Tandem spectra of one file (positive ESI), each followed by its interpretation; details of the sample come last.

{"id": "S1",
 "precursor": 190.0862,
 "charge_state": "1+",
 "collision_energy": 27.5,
 "peak_list": [[73.0291,0.04],[117.0701,0.05,"C9H9+ (loss of C2H3NO2)"],[118.0654,0.20,"C8H8N+ (loss of C3H4O2)"],[130.0652,1.00,"C9H8N+ (loss of C2H4O2)"],[132.0802,0.03,"C9H10N+ (loss of C2H2O2)"],[143.0730,0.04],[144.0807,0.68,"C10H10N+ (loss of CH2O2)"],[160.0757,0.04,"C10H10NO+ (loss of CH2O)"],[172.0755,0.21,"C11H10NO+ (loss of H2O)"],[190.0848,0.09,"C11H12NO2+ precursor"]]}
Interpretation: Level 3: related to the [M+H]+ ion of Indolelactic acid, O=C(O)C(O)Cc1c[nH]c2ccccc12, with -O (-15.9949 Da). Formula C11H11NO2, [M+H]+. The formula is firmer than the structure.

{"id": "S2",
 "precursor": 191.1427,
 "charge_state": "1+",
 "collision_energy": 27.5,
 "peak_list": [[105.0702,0.38,"C8H9+ (loss of C5H10O)"],[107.0858,0.29,"C8H11+ (loss of C5H8O)"],[109.0649,0.26,"C7H9O+ (loss of C6H10)"],[109.1013,0.25,"C8H13+ (loss of C5H6O)"],[131.0854,0.50,"C10H11+ (loss of C3H8O)"],[133.1011,1.00,"C10H13+ (loss of C3H6O)"],[135.0804,0.35,"C9H11O+ (loss of C4H8)"],[147.1166,0.26,"C11H15+ (loss of C2H4O)"],[173.1324,0.59,"C13H17+ (loss of H2O)"],[191.1428,0.92,"C13H19O+ precursor"]]}
Interpretation: Composition C13H19O+; not identified further.

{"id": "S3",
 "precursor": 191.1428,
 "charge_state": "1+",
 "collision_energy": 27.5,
 "peak_list": [[105.0702,0.19,"C8H9+ (loss of C5H10O)"],[107.0859,0.22,"C8H11+ (loss of C5H8O)"],[121.1013,0.11,"C9H13+ (loss of C4H6O)"],[131.0856,0.22,"C10H11+ (loss of C3H8O)"],[133.1012,0.60,"C10H13+ (loss of C3H6O)"],[135.0804,0.11,"C9H11O+ (loss of C4H8)"],[145.1010,0.11,"C11H13+ (loss of C2H6O)"],[147.1167,0.10,"C11H15+ (loss of C2H4O)"],[173.1325,0.31,"C13H17+ (loss of H2O)"],[191.1429,1.00,"C13H19O+ precursor"]]}
Interpretation: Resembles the [M+H-2H2O]+ spectrum of Dihydrojasmonic Acid (CCCCCC1C(=O)CCC1CC(=O)O, m/z 177.1274); the precursor differs by +CH2. Ion formula C13H19O+. Likely change: one more CH2 (methylated form or homolog). The scaffold is a hypothesis.

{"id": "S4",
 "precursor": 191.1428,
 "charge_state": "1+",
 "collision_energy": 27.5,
 "peak_list": [[105.0702,0.15,"C8H9+ (loss of C5H10O)"],[107.0858,0.16,"C8H11+ (loss of C5H8O)"],[121.1014,0.10,"C9H13+ (loss of C4H6O)"],[131.0856,0.15,"C10H11+ (loss of C3H8O)"],[133.1012,0.59,"C10H13+ (loss of C3H6O)"],[135.0805,0.06,"C9H11O+ (loss of C4H8)"],[145.1012,0.09,"C11H13+ (loss of C2H6O)"],[158.1090,0.07,"C12H14+•"],[173.1325,0.24,"C13H17+ (loss of H2O)"],[191.1429,1.00,"C13H19O+ precursor"]]}
Interpretation: Composition C13H19O+; not identified further.

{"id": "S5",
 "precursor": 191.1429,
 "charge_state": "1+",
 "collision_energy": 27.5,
 "peak_list": [[91.0547,0.10,"C7H7+"],[95.0859,0.16,"C7H11+ (loss of C6H8O)"],[97.0652,0.11,"C6H9O+ (loss of C7H10)"],[105.0701,0.24,"C8H9+ (loss of C5H10O)"],[107.0859,0.15,"C8H11+ (loss of C5H8O)"],[121.1013,0.13,"C9H13+ (loss of C4H6O)"],[131.0856,0.25,"C10H11+ (loss of C3H8O)"],[133.1012,1.00,"C10H13+ (loss of C3H6O)"],[173.1325,0.42,"C13H17+ (loss of H2O)"],[191.1428,0.42,"C13H19O+ precursor"]]}
Interpretation: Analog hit: Dihydrojasmonic Acid | CCCCCC1C(=O)CCC1CC(=O)O | [M+H-2H2O]+ | delta +14.0157 | +CH2. Ion formula C13H19O+. Likely change: one more CH2 (methylated form or homolog). The formula is firmer than the structure.

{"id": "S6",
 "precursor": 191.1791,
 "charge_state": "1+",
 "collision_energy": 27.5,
 "peak_list": [[69.0706,0.34,"C5H9+"],[81.0705,0.15,"C6H9+"],[93.0703,0.39,"C7H9+ (loss of C7H14)"],[95.0860,0.69,"C7H11+ (loss of C7H12)"],[107.0859,0.49,"C8H11+ (loss of C6H12)"],[109.1014,0.36,"C8H13+ (loss of C6H10)"],[121.1013,0.68,"C9H13+ (loss of C5H10)"],[135.1168,0.49,"C10H15+ (loss of C4H8)"],[149.1324,0.16,"C11H17+ (loss of C3H6)"],[191.1792,1.00,"C14H23+ precursor"]]}
Interpretation: Composition C14H23+; not identified further.

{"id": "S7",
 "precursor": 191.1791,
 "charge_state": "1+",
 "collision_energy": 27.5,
 "peak_list": [[69.0706,0.21,"C5H9+"],[81.0704,0.10,"C6H9+"],[93.0703,0.29,"C7H9+ (loss of C7H14)"],[95.0859,0.50,"C7H11+ (loss of C7H12)"],[107.0858,0.33,"C8H11+ (loss of C6H12)"],[109.1014,0.20,"C8H13+ (loss of C6H10)"],[121.1013,0.44,"C9H13+ (loss of C5H10)"],[135.1168,0.36,"C10H15+ (loss of C4H8)"],[149.1324,0.09,"C11H17+ (loss of C3H6)"],[191.1792,1.00,"C14H23+ precursor"]]}
Interpretation: Composition C14H23+; not identified further.

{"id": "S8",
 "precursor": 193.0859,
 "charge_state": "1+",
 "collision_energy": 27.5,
 "peak_list": [[79.0549,0.13,"C6H7+"],[99.0809,0.23],[105.0702,0.85,"C8H9+ (loss of C3H4O3)"],[109.1014,0.18,"C8H13+ (loss of C3O3)"],[115.0545,0.17,"C9H7+ (loss of C2H6O3)"],[133.0648,0.76,"C9H9O+ (loss of C2H4O2)"],[133.1012,0.17],[161.0597,1.00,"C10H9O2+ (loss of CH4O)"],[175.1482,0.14],[193.0860,0.18,"C11H13O3+ precursor"]]}
Interpretation: Composition C11H13O3+; not identified further.

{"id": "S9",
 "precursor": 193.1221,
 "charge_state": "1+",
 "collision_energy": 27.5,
 "peak_list": [[81.0704,0.46,"C6H9+"],[105.0702,0.50,"C8H9+ (loss of C4H8O2)"],[109.0650,0.79,"C7H9O+ (loss of C5H8O)"],[119.0856,0.54,"C9H11+ (loss of C3H6O2)"],[133.0647,0.30,"C9H9O+ (loss of C3H8O)"],[147.1167,0.28,"C11H15+ (loss of CH2O2)"],[151.1116,0.34,"C10H15O+ (loss of C2H2O)"],[161.0596,0.35],[175.1116,0.86,"C12H15O+ (loss of H2O)"],[193.1222,1.00,"C12H17O2+ precursor"]]}
Interpretation: Composition C12H17O2+; not identified further.
Possible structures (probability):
  0.07 Jasmonic acid, CCC=CCC1C(=O)CCC1CC(=O)O as [M+H-H2O]+
  0.04 CC(O)C=CC1(O)C=CC(=O)CC1(C)C as [M+H-H2O]+
  0.03 4a,5-dimethyl-4,5,6,7-tetrahydronaphthalene-1,3-dione, CC1CCC=C2C(=O)CC(=O)CC21C as [M+H]+
  0.86 other

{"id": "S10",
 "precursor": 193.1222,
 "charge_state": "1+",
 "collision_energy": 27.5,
 "peak_list": [[67.0550,0.38,"C5H7+"],[79.0548,0.67,"C6H7+"],[81.0705,0.33,"C6H9+"],[91.0547,0.88,"C7H7+"],[93.0703,1.00,"C7H9+"],[95.0496,0.33,"C6H7O+ (loss of C6H10O)"],[105.0702,0.50,"C8H9+ (loss of C4H8O2)"],[133.1012,0.89,"C10H13+ (loss of C2H4O2)"],[157.1012,0.32,"C12H13+ (loss of 2 H2O)"],[193.1222,0.49,"C12H17O2+ precursor"]]}
Interpretation: Composition C12H17O2+; not identified further.

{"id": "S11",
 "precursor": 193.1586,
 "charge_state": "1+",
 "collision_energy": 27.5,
 "peak_list": [[99.0808,1.00,"C6H11O+ (loss of C7H10)"],[105.0702,0.30,"C8H9+ (loss of C5H12O)"],[107.0858,0.26,"C8H11+ (loss of C5H10O)"],[109.1015,0.50,"C8H13+ (loss of C5H8O)"],[119.0857,0.25,"C9H11+ (loss of C4H10O)"],[133.1012,0.37,"C10H13+ (loss of C3H8O)"],[135.1169,0.36,"C10H15+ (loss of C3H6O)"],[137.0959,0.26,"C9H13O+ (loss of C4H8)"],[175.1481,0.30,"C13H19+ (loss of H2O)"],[193.1590,0.69,"C13H21O+ precursor"]]}
Interpretation: Likely formula C13H20O ([M+H]+, ion C13H21O+).
Possible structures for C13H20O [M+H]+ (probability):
  0.13 Ionone, CC(=O)C=CC1C(C)=CCCC1(C)C
  0.13 pseudoionone, CC(=O)C=CC=C(C)CCC=C(C)C
  0.03 Edulan II, CC1CC=C2C(C)(C)CC=CC2(C)O1
  0.71 other

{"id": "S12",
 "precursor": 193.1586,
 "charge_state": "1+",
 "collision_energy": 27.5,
 "peak_list": [[95.0860,0.24,"C7H11+ (loss of C6H10O)"],[105.0702,0.33,"C8H9+ (loss of C5H12O)"],[109.1014,0.27,"C8H13+ (loss of C5H8O)"],[119.0857,0.57,"C9H11+ (loss of C4H10O)"],[133.0648,0.16],[133.1012,0.63,"C10H13+ (loss of C3H8O)"],[135.1167,0.19,"C10H15+ (loss of C3H6O)"],[147.1167,0.19,"C11H15+ (loss of C2H6O)"],[175.1481,1.00,"C13H19+ (loss of H2O)"],[193.1588,0.23,"C13H21O+ precursor"]]}
Interpretation: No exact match. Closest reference: 12-Hydroxy lauric acid, O=C(O)CCCCCCCCCCCO ([M+H-2H2O]+ 181.1587), shifted by +12.0000 (+C). Ion formula C13H21O+. The scaffold is a hypothesis.

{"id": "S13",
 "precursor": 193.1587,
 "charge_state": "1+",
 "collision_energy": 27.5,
 "peak_list": [[69.0706,0.29,"C5H9+"],[93.0704,0.27,"C7H9+"],[95.0496,0.29,"C6H7O+ (loss of C7H14)"],[107.0859,0.30,"C8H11+ (loss of C5H10O)"],[109.0651,1.00,"C7H9O+ (loss of C6H12)"],[119.0858,0.25,"C9H11+ (loss of C4H10O)"],[133.1012,0.27,"C10H13+ (loss of C3H8O)"],[135.1169,0.29,"C10H15+ (loss of C3H6O)"],[175.1481,0.40,"C13H19+ (loss of H2O)"],[193.1587,0.72,"C13H21O+ precursor"]]}
Interpretation: Composition C13H21O+; not identified further.
Possible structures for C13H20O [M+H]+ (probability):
  0.39 Ionone, CC(=O)C=CC1C(C)=CCCC1(C)C
  0.10 pseudoionone, CC(=O)C=CC=C(C)CCC=C(C)C
  0.04 7-methyl-4-propan-2-yl-1,3,3a,4,5,7a-hexahydroinden-2-one, CC1=CCC(C(C)C)C2CC(=O)CC12
  0.47 other

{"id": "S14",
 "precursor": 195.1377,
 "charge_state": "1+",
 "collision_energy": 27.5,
 "peak_list": [[67.0549,0.64,"C5H7+"],[79.0548,0.46,"C6H7+"],[81.0704,1.00,"C6H9+"],[93.0703,0.63,"C7H9+"],[95.0859,0.45,"C7H11+"],[107.0858,0.31,"C8H11+ (loss of C4H8O2)"],[135.1167,0.30,"C10H15+ (loss of C2H4O2)"],[163.0388,0.54],[165.0697,0.49],[180.0931,0.47]]}
Interpretation: Composition C12H19O2+; not identified further.

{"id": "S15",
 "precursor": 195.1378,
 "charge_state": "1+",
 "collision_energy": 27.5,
 "peak_list": [[67.0549,0.59,"C5H7+"],[69.0706,0.18,"C5H9+"],[79.0548,0.38,"C6H7+"],[81.0705,1.00,"C6H9+"],[91.0547,0.22,"C7H7+"],[93.0703,0.62,"C7H9+"],[95.0860,0.33,"C7H11+"],[107.0858,0.25,"C8H11+ (loss of C4H8O2)"],[135.1167,0.29,"C10H15+ (loss of C2H4O2)"],[149.1324,0.21,"C11H17+ (loss of CH2O2)"]]}
Interpretation: Composition C12H19O2+; not identified further.

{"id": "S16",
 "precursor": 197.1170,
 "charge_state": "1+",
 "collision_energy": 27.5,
 "peak_list": [[93.0704,0.18,"C7H9+"],[105.0701,0.21,"C8H9+ (loss of C3H8O3)"],[107.0858,0.55,"C8H11+ (loss of C3H6O3)"],[133.1012,0.55,"C10H13+ (loss of CH2O2 + H2O)"],[135.1168,0.46,"C10H15+ (loss of CH2O3)"],[150.9688,0.26],[161.0961,0.29,"C11H13O+ (loss of 2 H2O)"],[173.9848,0.19],[179.1066,1.00,"C11H15O2+ (loss of H2O)"],[197.1171,0.92,"C11H17O3+ precursor"]]}
Interpretation: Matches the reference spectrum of Loliolide. Formula C11H16O3, ion [M+H]+, structure CC1(C)CC(O)CC2(C)OC(=O)C=C12.

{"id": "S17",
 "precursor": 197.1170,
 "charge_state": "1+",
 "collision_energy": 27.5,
 "peak_list": [[55.0550,0.14,"C4H7+"],[81.0704,0.19,"C6H9+"],[125.0598,0.68,"C7H9O2+ (loss of C4H8O)"],[127.0390,0.24,"C6H7O3+ (loss of C5H10)"],[137.0596,1.00,"C8H9O2+ (loss of C3H8O)"],[150.9688,0.21],[161.0961,0.13,"C11H13O+ (loss of 2 H2O)"],[173.9846,0.19],[179.1065,0.24,"C11H15O2+ (loss of H2O)"],[197.1172,0.20,"C11H17O3+ precursor"]]}
Interpretation: Composition C11H17O3+; not identified further.

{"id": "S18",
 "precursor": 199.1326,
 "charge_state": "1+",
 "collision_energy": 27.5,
 "peak_list": [[55.0550,0.20,"C4H7+"],[93.0703,0.15,"C7H9+"],[107.0858,0.18,"C8H11+ (loss of C3H8O3)"],[111.0443,1.00,"C6H7O2+ (loss of C5H12O)"],[125.0598,0.24,"C7H9O2+ (loss of C4H10O)"],[135.1168,0.20,"C10H15+ (loss of CH2O2 + H2O)"],[145.1010,0.17,"C11H13+ (loss of 3 H2O)"],[157.1011,0.18],[163.1115,0.19,"C11H15O+ (loss of 2 H2O)"],[181.1221,0.38,"C11H17O2+ (loss of H2O)"]]}
Interpretation: Composition C11H19O3+; not identified further.

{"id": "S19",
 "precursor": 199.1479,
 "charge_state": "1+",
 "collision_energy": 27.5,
 "peak_list": [[105.0702,0.18,"C8H9+ (loss of C7H10)"],[119.0857,0.06,"C9H11+ (loss of C6H8)"],[128.0622,0.08,"C10H8+•"],[129.0699,0.09,"C10H9+ (loss of C5H10)"],[131.0855,0.07,"C10H11+ (loss of C5H8)"],[142.0777,0.16,"C11H10+•"],[143.0854,0.42,"C11H11+ (loss of C4H8)"],[157.1011,0.49,"C12H13+ (loss of C3H6)"],[171.1167,0.10,"C13H15+ (loss of C2H4)"],[199.1480,1.00,"C15H19+ precursor"]]}
Interpretation: Composition C15H19+; not identified further.

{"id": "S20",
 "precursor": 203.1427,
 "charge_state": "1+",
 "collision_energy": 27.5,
 "peak_list": [[105.0702,0.09,"C8H9+ (loss of C6H10O)"],[119.0856,0.07,"C9H11+ (loss of C5H8O)"],[133.1012,0.16,"C10H13+ (loss of C4H6O)"],[135.0803,0.11,"C9H11O+ (loss of C5H8)"],[146.0726,0.09],[147.0803,0.07,"C10H11O+ (loss of C4H8)"],[159.0803,0.06,"C11H11O+ (loss of C3H8)"],[161.0960,1.00,"C11H13O+ (loss of C3H6)"],[174.1041,0.07],[203.1430,0.97,"C14H19O+ precursor"]]}
Interpretation: Composition C14H19O+; not identified further.

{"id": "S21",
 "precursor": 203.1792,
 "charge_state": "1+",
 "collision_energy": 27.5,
 "peak_list": [[95.0860,0.31,"C7H11+"],[105.0702,0.48,"C8H9+ (loss of C7H14)"],[107.0858,0.18,"C8H11+ (loss of C7H12)"],[109.1014,0.24,"C8H13+ (loss of C7H10)"],[119.0857,0.50,"C9H11+ (loss of C6H12)"],[133.1012,0.88,"C10H13+ (loss of C5H10)"],[145.1010,0.28,"C11H13+ (loss of C4H10)"],[147.1168,0.47,"C11H15+ (loss of C4H8)"],[161.1324,0.32,"C12H17+ (loss of C3H6)"],[203.1794,1.00,"C15H23+ precursor"]]}
Interpretation: Composition C15H23+; not identified further.

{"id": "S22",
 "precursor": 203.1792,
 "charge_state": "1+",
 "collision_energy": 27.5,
 "peak_list": [[95.0859,0.51,"C7H11+"],[105.0702,0.60,"C8H9+ (loss of C7H14)"],[107.0858,0.35,"C8H11+ (loss of C7H12)"],[119.0856,0.69,"C9H11+ (loss of C6H12)"],[131.0855,0.46,"C10H11+ (loss of C5H12)"],[133.1011,0.94,"C10H13+ (loss of C5H10)"],[147.1166,0.55,"C11H15+ (loss of C4H8)"],[161.1324,0.33,"C12H17+ (loss of C3H6)"],[173.1324,0.30,"C13H17+ (loss of C2H6)"],[203.1793,1.00,"C15H23+ precursor"]]}
Interpretation: Composition C15H23+; not identified further.

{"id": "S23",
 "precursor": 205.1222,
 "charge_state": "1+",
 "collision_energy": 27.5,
 "peak_list": [[91.0547,0.18,"C7H7+"],[93.0703,0.58,"C7H9+"],[95.0496,0.08,"C6H7O+"],[105.0703,0.05,"C8H9+"],[121.0649,1.00,"C8H9O+ (loss of C5H8O)"],[131.0854,0.05,"C10H11+ (loss of C3H6O2)"],[133.1012,0.05,"C10H13+ (loss of C3H4O2)"],[149.0232,0.18],[159.1168,0.08,"C12H15+ (loss of CH2O2)"],[205.1222,0.21,"C13H17O2+ precursor"]]}
Interpretation: Composition C13H17O2+; not identified further.

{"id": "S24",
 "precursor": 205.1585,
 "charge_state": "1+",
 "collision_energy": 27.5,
 "peak_list": [[95.0860,0.28,"C7H11+"],[105.0702,0.37,"C8H9+"],[107.0858,0.56,"C8H11+ (loss of C6H10O)"],[119.0857,0.38,"C9H11+ (loss of C5H10O)"],[121.1013,0.51,"C9H13+ (loss of C5H8O)"],[133.1011,0.29,"C10H13+ (loss of C4H8O)"],[145.1011,0.58,"C11H13+ (loss of C3H8O)"],[175.1482,0.29,"C13H19+ (loss of CH2O)"],[187.1480,0.47,"C14H19+ (loss of H2O)"],[205.1586,1.00,"C14H21O+ precursor"]]}
Interpretation: Composition C14H21O+; not identified further.

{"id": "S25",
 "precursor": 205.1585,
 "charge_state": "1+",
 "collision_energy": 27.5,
 "peak_list": [[107.0859,0.72,"C8H11+ (loss of C6H10O)"],[119.0857,0.55,"C9H11+ (loss of C5H10O)"],[121.1014,0.64,"C9H13+ (loss of C5H8O)"],[133.1011,0.57,"C10H13+ (loss of C4H8O)"],[145.1011,0.69,"C11H13+ (loss of C3H8O)"],[149.0233,0.54],[175.1481,0.69,"C13H19+ (loss of CH2O)"],[177.1638,0.48,"C13H21+ (loss of CO)"],[187.1481,0.66,"C14H19+ (loss of H2O)"],[205.1585,1.00,"C14H21O+ precursor"]]}
Interpretation: Composition C14H21O+; not identified further.

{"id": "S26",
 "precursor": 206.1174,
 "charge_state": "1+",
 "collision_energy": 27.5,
 "peak_list": [[91.0547,0.01,"C7H7+"],[105.0703,0.01,"C8H9+"],[119.0494,0.01,"C8H7O+ (loss of C4H9NO)"],[147.0439,0.01,"C9H7O2+ (loss of C3H9N)"],[150.0263,0.01],[161.1199,0.03,"C11H15N+•"],[190.0862,0.05,"C11H12NO2+ (loss of CH4)"],[191.0942,0.04,"C11H13NO2+•"],[191.1428,0.01],[206.1174,1.00,"C12H16NO2+ precursor"]]}
Interpretation: Composition C12H16NO2+; not identified further.
Possible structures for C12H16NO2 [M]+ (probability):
  0.20 [4-(2-carboxyethenyl)phenyl]-trimethylazanium, C[N+](C)(C)c1ccc(C=CC(=O)O)cc1
  0.80 other

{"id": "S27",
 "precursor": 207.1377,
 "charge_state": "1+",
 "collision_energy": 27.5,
 "peak_list": [[67.0549,0.31,"C5H7+"],[79.0548,0.54,"C6H7+"],[81.0705,0.23,"C6H9+"],[91.0547,0.50,"C7H7+"],[93.0703,1.00,"C7H9+"],[95.0496,0.19,"C6H7O+"],[105.0702,0.29,"C8H9+"],[147.1166,0.52,"C11H15+ (loss of C2H4O2)"],[171.1167,0.21,"C13H15+ (loss of 2 H2O)"],[207.1379,0.34,"C13H19O2+ precursor"]]}
Interpretation: Composition C13H19O2+; not identified further.

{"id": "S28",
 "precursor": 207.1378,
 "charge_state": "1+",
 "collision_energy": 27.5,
 "peak_list": [[67.0549,0.27,"C5H7+"],[79.0548,0.47,"C6H7+"],[81.0704,0.24,"C6H9+"],[91.0547,0.46,"C7H7+"],[93.0704,1.00,"C7H9+"],[95.0496,0.19,"C6H7O+"],[105.0702,0.26,"C8H9+"],[147.1167,0.54,"C11H15+ (loss of C2H4O2)"],[171.1168,0.24,"C13H15+ (loss of 2 H2O)"],[207.1377,0.32,"C13H19O2+ precursor"]]}
Interpretation: Composition C13H19O2+; not identified further.

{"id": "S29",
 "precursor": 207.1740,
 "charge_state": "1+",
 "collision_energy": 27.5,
 "peak_list": [[93.0704,0.27,"C7H9+"],[95.0860,0.31,"C7H11+"],[105.0702,0.23,"C8H9+"],[107.0858,0.46,"C8H11+"],[119.0857,0.36,"C9H11+ (loss of C5H12O)"],[133.1012,0.40,"C10H13+ (loss of C4H10O)"],[135.1167,0.85,"C10H15+ (loss of C4H8O)"],[147.1167,0.31,"C11H15+ (loss of C3H8O)"],[189.1636,1.00,"C14H21+ (loss of H2O)"],[207.1743,0.63,"C14H23O+ precursor"]]}
Interpretation: Composition C14H23O+; not identified further.

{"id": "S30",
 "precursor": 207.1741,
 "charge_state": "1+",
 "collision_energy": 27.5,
 "peak_list": [[93.0703,0.25,"C7H9+"],[95.0860,0.30,"C7H11+"],[105.0702,0.23,"C8H9+"],[107.0858,0.48,"C8H11+"],[119.0857,0.35,"C9H11+ (loss of C5H12O)"],[133.1012,0.41,"C10H13+ (loss of C4H10O)"],[135.1168,0.80,"C10H15+ (loss of C4H8O)"],[147.1168,0.32,"C11H15+ (loss of C3H8O)"],[189.1636,1.00,"C14H21+ (loss of H2O)"],[207.1742,0.62,"C14H23O+ precursor"]]}
Interpretation: Composition C14H23O+; not identified further.

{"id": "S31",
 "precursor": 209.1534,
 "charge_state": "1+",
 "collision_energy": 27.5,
 "peak_list": [[55.0551,0.48,"C4H7+"],[83.0497,0.48,"C5H7O+"],[83.0861,0.33,"C6H11+"],[93.0703,0.29,"C7H9+"],[95.0496,0.37,"C6H7O+"],[107.0859,0.29,"C8H11+"],[121.1013,1.00,"C9H13+ (loss of C4H8O2)"],[151.1118,0.38,"C10H15O+ (loss of C3H6O)"],[167.1431,0.55,"C11H19O+ (loss of C2H2O)"],[209.1535,0.41,"C13H21O2+ precursor"]]}
Interpretation: Composition C13H21O2+; not identified further.

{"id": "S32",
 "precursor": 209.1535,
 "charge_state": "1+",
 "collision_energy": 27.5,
 "peak_list": [[55.0551,0.92,"C4H7+"],[83.0497,1.00,"C5H7O+"],[83.0861,0.57,"C6H11+"],[95.0497,0.45,"C6H7O+"],[107.0859,0.39,"C8H11+"],[109.1015,0.36,"C8H13+"],[121.1013,0.92,"C9H13+ (loss of C4H8O2)"],[151.1117,0.63,"C10H15O+ (loss of C3H6O)"],[167.1430,0.92,"C11H19O+ (loss of C2H2O)"],[209.1536,0.55,"C13H21O2+ precursor"]]}
Interpretation: Composition C13H21O2+; not identified further.

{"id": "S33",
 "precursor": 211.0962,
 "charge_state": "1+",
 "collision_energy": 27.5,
 "peak_list": [[55.0550,0.23,"C4H7+"],[81.0342,0.02],[83.0497,1.00,"C5H7O+"],[111.0443,0.22,"C6H7O2+"],[211.0967,0.07,"C11H15O4+ precursor"]]}
Interpretation: Composition C11H15O4+; not identified further.

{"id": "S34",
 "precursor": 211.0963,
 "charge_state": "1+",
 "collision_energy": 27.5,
 "peak_list": [[81.0341,0.10,"C5H5O+"],[91.0547,0.11,"C7H7+"],[109.1015,0.14,"C8H13+"],[123.0442,0.19,"C7H7O2+ (loss of C4H8O2)"],[149.0596,0.14,"C9H9O2+ (loss of C2H6O2)"],[155.0337,0.22,"C7H7O4+ (loss of C4H8)"],[167.0702,1.00,"C9H11O3+ (loss of C2H4O)"],[179.0703,0.10,"C10H11O3+ (loss of CH4O)"],[181.0858,0.15,"C10H13O3+ (loss of CH2O)"],[211.0964,0.24,"C11H15O4+ precursor"]]}
Interpretation: Composition C11H15O4+; not identified further.

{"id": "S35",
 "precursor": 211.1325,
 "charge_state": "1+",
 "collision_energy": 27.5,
 "peak_list": [[55.0550,0.37,"C4H7+"],[79.0548,0.30,"C6H7+"],[81.0340,1.00,"C5H5O+"],[81.0704,0.36,"C6H9+"],[83.0497,0.50,"C5H7O+"],[83.0860,0.36,"C6H11+"],[91.0546,0.33,"C7H7+"],[95.0495,0.34,"C6H7O+"],[193.1221,0.56,"C12H17O2+ (loss of H2O)"],[211.1324,0.28,"C12H19O3+ precursor"]]}
Interpretation: Composition C12H19O3+; not identified further.

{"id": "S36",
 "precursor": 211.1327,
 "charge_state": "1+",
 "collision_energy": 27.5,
 "peak_list": [[55.0551,0.34,"C4H7+"],[67.0550,0.28,"C5H7+"],[81.0341,1.00,"C5H5O+"],[81.0705,0.33,"C6H9+"],[83.0497,0.47,"C5H7O+"],[83.0861,0.36,"C6H11+"],[91.0547,0.29,"C7H7+"],[95.0496,0.35,"C6H7O+"],[193.1223,0.56,"C12H17O2+ (loss of H2O)"],[211.1327,0.32,"C12H19O3+ precursor"]]}
Interpretation: Composition C12H19O3+; not identified further.
Possible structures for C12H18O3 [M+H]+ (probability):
  0.47 2-furan-octanoic acid, O=C(O)CCCCCCCc1ccco1
  0.53 other

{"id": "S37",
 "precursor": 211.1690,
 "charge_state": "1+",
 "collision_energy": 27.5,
 "peak_list": [[67.0549,0.26,"C5H7+"],[81.0705,0.23,"C6H9+"],[95.0860,0.36,"C7H11+"],[107.0858,0.23,"C8H11+"],[109.1014,1.00,"C8H13+"],[119.0858,0.21],[133.1012,0.18,"C10H13+ (loss of C3H10O2)"],[135.1168,0.71,"C10H15+ (loss of C3H8O2)"],[175.1480,0.24,"C13H19+ (loss of 2 H2O)"],[193.1586,0.21,"C13H21O+ (loss of H2O)"]]}
Interpretation: Composition C13H23O2+; not identified further.

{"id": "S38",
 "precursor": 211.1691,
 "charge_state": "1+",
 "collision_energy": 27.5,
 "peak_list": [[95.0860,0.60,"C7H11+"],[109.1014,0.98,"C8H13+"],[111.0807,0.48,"C7H11O+"],[119.0857,0.49],[123.0805,0.50,"C8H11O+ (loss of C5H12O)"],[133.1012,0.44,"C10H13+ (loss of C3H10O2)"],[135.1167,0.55,"C10H15+ (loss of C3H8O2)"],[137.0960,1.00,"C9H13O+ (loss of C4H10O)"],[175.1481,0.66,"C13H19+ (loss of 2 H2O)"],[193.1585,0.45,"C13H21O+ (loss of H2O)"]]}
Interpretation: Composition C13H23O2+; not identified further.
